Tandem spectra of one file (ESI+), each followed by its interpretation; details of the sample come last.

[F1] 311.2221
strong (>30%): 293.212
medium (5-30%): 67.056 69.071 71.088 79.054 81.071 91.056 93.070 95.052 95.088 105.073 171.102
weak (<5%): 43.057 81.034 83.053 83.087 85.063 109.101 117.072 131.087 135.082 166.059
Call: The ion is C18H31O4+. Observed at 6.6 min.
Fragment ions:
  293.212: C18H29O3+
  171.102: C9H15O3+
  93.070: C7H9+
  91.056: C7H7+
  81.071: C6H9+
  79.054: C6H7+
  69.071: C5H9+

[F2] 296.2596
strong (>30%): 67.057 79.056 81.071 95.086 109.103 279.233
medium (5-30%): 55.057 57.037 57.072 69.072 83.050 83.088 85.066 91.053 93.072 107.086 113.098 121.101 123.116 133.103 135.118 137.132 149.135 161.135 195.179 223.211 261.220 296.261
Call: The ion is C18H34NO2+. Observed at 6.7 min.
Fragment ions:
  296.261: precursor
  279.233: C18H31O2+
  261.220: C18H29O+
  137.132: C10H17+
  135.118: C10H15+
  133.103: C10H13+
  123.116: C9H15+
  121.101: C9H13+
  113.098: C7H13O+
  109.103: C8H13+
  107.086: C8H11+
  95.086: C7H11+
  91.053: C7H7+
  85.066: C5H9O+
  83.050: C5H7O+
  81.071: C6H9+
  79.056: C6H7+

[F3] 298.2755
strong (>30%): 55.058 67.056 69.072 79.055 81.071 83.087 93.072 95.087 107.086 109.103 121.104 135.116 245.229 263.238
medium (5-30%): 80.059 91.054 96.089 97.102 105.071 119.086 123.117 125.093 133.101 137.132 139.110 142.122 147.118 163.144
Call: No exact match. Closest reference: FA 18:2 ([M+H]+ 281.2475), shifted by +17.0265 (+H3N). That gives C18H36NO2+. The formula is firmer than the structure. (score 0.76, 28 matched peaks). Observed at 6.7 min.
Fragment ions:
  147.118: C11H15+
  137.132: C10H17+
  135.116: C10H15+
  133.101: C10H13+
  123.117: C9H15+
  119.086: C9H11+
  109.103: C8H13+
  107.086: C8H11+
  105.071: C8H9+
  97.102: C7H13+
  95.087: C7H11+
  91.054: C7H7+
  81.071: C6H9+
  79.055: C6H7+

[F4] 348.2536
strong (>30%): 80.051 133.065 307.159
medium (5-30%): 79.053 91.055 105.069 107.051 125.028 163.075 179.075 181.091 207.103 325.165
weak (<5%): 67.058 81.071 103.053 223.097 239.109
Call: The ion is C21H34NO3+. Observed at 6.7 min.
Fragment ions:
  207.103: C12H15O3+
  163.075: C10H11O2+
  133.065: C9H9O+
  107.051: C7H7O+
  105.069: C8H9+
  91.055: C7H7+
  80.051: C5H6N+
  79.053: C6H7+

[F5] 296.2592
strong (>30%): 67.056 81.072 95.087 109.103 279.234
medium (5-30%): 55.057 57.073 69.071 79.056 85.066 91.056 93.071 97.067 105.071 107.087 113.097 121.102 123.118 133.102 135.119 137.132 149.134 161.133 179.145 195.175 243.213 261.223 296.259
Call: The ion is C18H34NO2+. Observed at 6.8 min.
Fragment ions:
  296.259: precursor
  279.234: C18H31O2+
  261.223: C18H29O+
  243.213: C18H27+
  195.175: C13H23O+
  161.133: C12H17+
  149.134: C11H17+
  137.132: C10H17+
  133.102: C10H13+
  123.118: C9H15+
  121.102: C9H13+
  113.097: C7H13O+
  109.103: C8H13+
  107.087: C8H11+
  105.071: C8H9+
  95.087: C7H11+
  93.071: C7H9+
  85.066: C5H9O+
  81.072: C6H9+
  79.056: C6H7+
  69.071: C5H9+

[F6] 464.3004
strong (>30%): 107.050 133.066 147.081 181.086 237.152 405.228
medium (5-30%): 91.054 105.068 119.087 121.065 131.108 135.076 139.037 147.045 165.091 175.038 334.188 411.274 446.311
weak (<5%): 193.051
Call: The ion is C26H42NO6+. Observed at 6.8 min.
Fragment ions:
  411.274: C23H39O6+
  405.228: C23H33O6+
  193.051: C10H9O4+
  181.086: C10H13O3+
  175.038: C10H7O3+
  165.091: C10H13O2+
  147.081: C10H11O+
  147.045: C9H7O2+
  133.066: C9H9O+
  131.108: C7H15O2+
  121.065: C8H9O+
  119.087: C9H11+
  107.050: C7H7O+
  91.054: C7H7+

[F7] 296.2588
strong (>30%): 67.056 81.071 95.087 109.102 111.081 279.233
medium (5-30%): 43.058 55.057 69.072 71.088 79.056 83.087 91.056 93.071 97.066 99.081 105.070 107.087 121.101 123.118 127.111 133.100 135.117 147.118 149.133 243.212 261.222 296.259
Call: The ion is C18H34NO2+. Observed at 6.8 min.
Fragment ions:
  296.259: precursor
  279.233: C18H31O2+
  261.222: C18H29O+
  243.212: C18H27+
  149.133: C11H17+
  147.118: C11H15+
  135.117: C10H15+
  133.100: C10H13+
  127.111: C8H15O+
  123.118: C9H15+
  121.101: C9H13+
  111.081: C7H11O+
  109.102: C8H13+
  107.087: C8H11+
  105.070: C8H9+
  99.081: C6H11O+
  97.066: C6H9O+
  95.087: C7H11+
  93.071: C7H9+
  91.056: C7H7+
  83.087: C6H11+
  81.071: C6H9+
  79.056: C6H7+

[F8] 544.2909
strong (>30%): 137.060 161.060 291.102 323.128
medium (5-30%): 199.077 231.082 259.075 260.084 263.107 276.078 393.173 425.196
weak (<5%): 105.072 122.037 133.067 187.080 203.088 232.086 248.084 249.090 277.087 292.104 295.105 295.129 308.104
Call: Ion C30H42NO8+, likely [M+NH4]+ of C30H38O8; structure open. Likely class: 2-arylbenzofuran flavonoids. Observed at 7.0 min.
Fragment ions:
  425.196: C25H29O6+
  323.128: C20H19O4+
  291.102: C19H15O3+
  263.107: C18H15O2+
  259.075: C18H11O2+
  231.082: C17H11O+
  199.077: C13H11O2+
  161.060: C10H9O2+
  137.060: C8H9O2+
Candidates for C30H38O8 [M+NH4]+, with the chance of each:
  0.49 COc1cc(C2Oc3c(OC)cc(C=CCOC(=O)CC(C)C)cc3C2COC(=O)CC(C)C)ccc1O
  0.51 other

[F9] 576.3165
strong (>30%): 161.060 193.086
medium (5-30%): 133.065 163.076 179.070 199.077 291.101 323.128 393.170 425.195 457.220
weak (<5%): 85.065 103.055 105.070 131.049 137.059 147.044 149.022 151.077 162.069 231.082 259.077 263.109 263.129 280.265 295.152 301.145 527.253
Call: Ion C31H46NO9+, likely [M+NH4]+ of C31H42O9; structure open. Observed at 7.1 min.
Fragment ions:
  457.220: C26H33O7+
  301.145: C18H21O4+
  295.152: C16H23O5+
  291.101: C19H15O3+
  263.129: C15H19O4+
  259.077: C18H11O2+
  199.077: C13H11O2+
  193.086: C11H13O3+
  179.070: C10H11O3+
  163.076: C10H11O2+
  161.060: C10H9O2+
  133.065: C9H9O+
  105.070: C8H9+
Candidates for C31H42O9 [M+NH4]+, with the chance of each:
  0.13 COc1cc(C(OC)C(COC(=O)CC(C)C)Oc2ccc(C=CCOC(=O)CC(C)C)cc2OC)ccc1O
  0.87 other

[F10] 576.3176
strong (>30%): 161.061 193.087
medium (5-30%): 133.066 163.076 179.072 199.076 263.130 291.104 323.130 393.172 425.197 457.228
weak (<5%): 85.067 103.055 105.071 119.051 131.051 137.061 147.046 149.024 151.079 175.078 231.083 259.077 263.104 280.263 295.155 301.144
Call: Ion C31H46NO9+, likely [M+NH4]+ of C31H42O9; structure open. Observed at 7.1 min.
Fragment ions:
  301.144: C18H21O4+
  295.155: C16H23O5+
  291.104: C19H15O3+
  263.130: C15H19O4+
  199.076: C13H11O2+
  193.087: C11H13O3+
  179.072: C10H11O3+
  163.076: C10H11O2+
  161.061: C10H9O2+
  133.066: C9H9O+
  131.051: C9H7O+
Candidates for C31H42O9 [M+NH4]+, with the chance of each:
  0.13 COc1cc(C(OC)C(COC(=O)CC(C)C)Oc2ccc(C=CCOC(=O)CC(C)C)cc2OC)ccc1O
  0.87 other

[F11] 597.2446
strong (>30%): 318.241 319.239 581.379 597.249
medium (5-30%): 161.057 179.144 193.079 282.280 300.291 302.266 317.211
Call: Ion C31H42KO9+, likely [M+K]+ of C31H42O9; structure open. This ion alone may not settle the call. Observed at 7.2 min.
Fragment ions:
  597.249: precursor
  319.239: C19H36KO+
  317.211: C20H29O3+
  179.144: C12H19O+

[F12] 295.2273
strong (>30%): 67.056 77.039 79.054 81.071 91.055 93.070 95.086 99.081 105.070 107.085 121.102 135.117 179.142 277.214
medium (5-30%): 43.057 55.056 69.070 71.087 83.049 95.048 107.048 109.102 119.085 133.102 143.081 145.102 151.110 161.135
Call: Ion C18H31O3+, likely [M+H]+ of C18H30O3; structure open. Observed at 7.2 min.
Fragment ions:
  179.142: C12H19O+
  145.102: C11H13+
  135.117: C10H15+
  133.102: C10H13+
  121.102: C9H13+
  119.085: C9H11+
  109.102: C8H13+
  107.085: C8H11+
  105.070: C8H9+
  99.081: C6H11O+
  95.086: C7H11+
  95.048: C6H7O+
  93.070: C7H9+
  91.055: C7H7+
  83.049: C5H7O+
  81.071: C6H9+
  79.054: C6H7+
  77.039: C6H5+
  71.087: C5H11+
  69.070: C5H9+
  67.056: C5H7+

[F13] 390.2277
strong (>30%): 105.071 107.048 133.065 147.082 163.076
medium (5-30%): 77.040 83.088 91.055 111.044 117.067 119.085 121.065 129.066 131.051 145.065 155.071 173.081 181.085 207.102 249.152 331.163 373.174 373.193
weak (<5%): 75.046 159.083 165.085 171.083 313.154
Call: The ion is C22H32NO5+. Observed at 7.2 min.
Fragment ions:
  207.102: C12H15O3+
  181.085: C10H13O3+
  173.081: C8H13O4+
  163.076: C10H11O2+
  155.071: C8H11O3+
  147.082: C10H11O+
  145.065: C10H9O+
  133.065: C9H9O+
  131.051: C9H7O+
  121.065: C8H9O+
  119.085: C9H11+
  111.044: C6H7O2+
  107.048: C7H7O+
  105.071: C8H9+
  91.055: C7H7+
  77.040: C6H5+
  75.046: C3H7O2+

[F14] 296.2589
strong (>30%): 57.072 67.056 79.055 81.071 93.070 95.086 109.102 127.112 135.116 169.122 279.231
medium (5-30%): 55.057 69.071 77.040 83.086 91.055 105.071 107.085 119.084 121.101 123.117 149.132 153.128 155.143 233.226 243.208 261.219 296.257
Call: The ion is C18H34NO2+. Observed at 7.3 min.
Fragment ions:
  296.257: precursor
  279.231: C18H31O2+
  233.226: C17H29+
  169.122: C10H17O2+
  155.143: C10H19O+
  153.128: C10H17O+
  149.132: C11H17+
  135.116: C10H15+
  127.112: C8H15O+
  123.117: C9H15+
  121.101: C9H13+
  119.084: C9H11+
  109.102: C8H13+
  107.085: C8H11+
  105.071: C8H9+
  95.086: C7H11+
  93.070: C7H9+
  91.055: C7H7+
  83.086: C6H11+
  81.071: C6H9+
  79.055: C6H7+
  77.040: C6H5+
  69.071: C5H9+
  67.056: C5H7+

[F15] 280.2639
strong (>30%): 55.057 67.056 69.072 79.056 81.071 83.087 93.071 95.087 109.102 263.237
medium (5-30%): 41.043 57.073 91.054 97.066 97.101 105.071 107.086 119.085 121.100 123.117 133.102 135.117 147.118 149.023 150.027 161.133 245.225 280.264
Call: The ion is C18H34NO+. Likely class: Fatty Acyls. Observed at 7.3 min.
Fragment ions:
  280.264: precursor
  263.237: C18H31O+
  245.225: C18H29+
  147.118: C11H15+
  135.117: C10H15+
  133.102: C10H13+
  123.117: C9H15+
  121.100: C9H13+
  119.085: C9H11+
  109.102: C8H13+
  107.086: C8H11+
  105.071: C8H9+
  97.101: C7H13+
  97.066: C6H9O+
  95.087: C7H11+
  93.071: C7H9+
  91.054: C7H7+
  83.087: C6H11+
  81.071: C6H9+
  79.056: C6H7+
  69.072: C5H9+

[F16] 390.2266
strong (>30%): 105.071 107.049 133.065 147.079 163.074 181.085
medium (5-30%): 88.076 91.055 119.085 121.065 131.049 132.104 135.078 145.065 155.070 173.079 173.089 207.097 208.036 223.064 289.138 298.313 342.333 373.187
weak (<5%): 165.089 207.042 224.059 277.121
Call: The ion is C22H32NO5+. Observed at 7.3 min.
Fragment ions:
  277.121: C19H17O2+
  181.085: C10H13O3+
  155.070: C8H11O3+
  145.065: C10H9O+
  133.065: C9H9O+
  131.049: C9H7O+
  121.065: C8H9O+
  119.085: C9H11+
  107.049: C7H7O+
  105.071: C8H9+
  91.055: C7H7+

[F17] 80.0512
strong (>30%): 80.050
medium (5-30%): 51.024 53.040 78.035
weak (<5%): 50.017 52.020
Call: The ion is C5H6N+. Likely class: Pyridines and derivatives. Observed at 7.4 min.
Fragment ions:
  80.050: precursor
  53.040: C4H5+
  51.024: C4H3+

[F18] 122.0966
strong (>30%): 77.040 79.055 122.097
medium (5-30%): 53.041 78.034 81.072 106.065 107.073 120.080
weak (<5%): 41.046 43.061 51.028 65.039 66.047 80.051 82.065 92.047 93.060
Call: Ion C8H12N+, likely [M+H]+ of C8H11N; structure open. Observed at 7.4 min.
Fragment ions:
  122.097: precursor
  106.065: C7H8N+
  82.065: C5H8N+
  80.051: C5H6N+
  79.055: C6H7+
  78.034: C5H4N+
  77.040: C6H5+
  65.039: C5H5+
Candidates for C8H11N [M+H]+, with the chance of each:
  0.10 2,4,6-Trimethylpyridine, Cc1cc(C)nc(C)c1
  0.04 3,5-Xylidine, Cc1cc(C)cc(N)c1
  0.03 2,3-Xylidine, Cc1cccc(N)c1C
  0.03 2,4-Dimethylaniline, Cc1ccc(N)c(C)c1
  0.80 other

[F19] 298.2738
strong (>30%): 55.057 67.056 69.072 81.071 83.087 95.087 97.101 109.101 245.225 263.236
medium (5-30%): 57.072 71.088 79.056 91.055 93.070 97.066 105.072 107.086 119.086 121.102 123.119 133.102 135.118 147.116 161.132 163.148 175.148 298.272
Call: The ion is C18H36NO2+. Observed at 7.4 min.
Fragment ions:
  298.272: precursor
  263.236: C18H31O+
  245.225: C18H29+
  163.148: C12H19+
  161.132: C12H17+
  147.116: C11H15+
  135.118: C10H15+
  133.102: C10H13+
  123.119: C9H15+
  121.102: C9H13+
  119.086: C9H11+
  109.101: C8H13+
  107.086: C8H11+
  105.072: C8H9+
  97.101: C7H13+
  97.066: C6H9O+
  95.087: C7H11+
  93.070: C7H9+
  91.055: C7H7+
  83.087: C6H11+
  81.071: C6H9+
  69.072: C5H9+

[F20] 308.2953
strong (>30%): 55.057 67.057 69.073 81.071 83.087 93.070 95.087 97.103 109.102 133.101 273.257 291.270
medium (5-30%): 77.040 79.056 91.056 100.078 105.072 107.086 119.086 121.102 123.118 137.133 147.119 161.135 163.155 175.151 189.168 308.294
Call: The ion is C20H38NO+. Observed at 7.4 min.
Fragment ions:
  308.294: precursor
  291.270: C20H35O+
  273.257: C20H33+
  137.133: C10H17+
  133.101: C10H13+
  123.118: C9H15+
  121.102: C9H13+
  119.086: C9H11+
  109.102: C8H13+
  107.086: C8H11+
  97.103: C7H13+
  95.087: C7H11+
  93.070: C7H9+
  83.087: C6H11+
  81.071: C6H9+
  79.056: C6H7+
  77.040: C6H5+

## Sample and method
Source given for the study: unidentified soil organisms
Instrument: TripleTOF 5600
Study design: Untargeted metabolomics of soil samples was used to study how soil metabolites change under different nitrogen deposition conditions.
Material: soil
Method: positive mode, TripleTOF 5600
Study: Nitrogen deposition soil samples
